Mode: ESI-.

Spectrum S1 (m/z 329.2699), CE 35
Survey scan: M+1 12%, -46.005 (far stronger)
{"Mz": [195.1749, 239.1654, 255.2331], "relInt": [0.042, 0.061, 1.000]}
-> Ion formula probably C19H37O4-. Eluted at 1.5 min.
Fragment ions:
  255.2331 = C16H31O2- loss of C3H6O2

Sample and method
Species: Mus musculus
Instrument: Thermo Q Exactive Orbitrap
Study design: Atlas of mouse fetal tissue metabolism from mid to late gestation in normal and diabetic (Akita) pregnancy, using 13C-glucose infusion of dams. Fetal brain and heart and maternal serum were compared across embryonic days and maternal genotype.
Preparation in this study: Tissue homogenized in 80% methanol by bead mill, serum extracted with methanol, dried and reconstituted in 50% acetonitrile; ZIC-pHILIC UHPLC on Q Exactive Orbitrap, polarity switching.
Time: embryonic day 10
Health: diabetic pregnancy (hyperglycemic)
Genotype: Akita diabetic dam
Treatment: 13C-glucose infusion of dam for 3 hours
Material: fetal heart
Study: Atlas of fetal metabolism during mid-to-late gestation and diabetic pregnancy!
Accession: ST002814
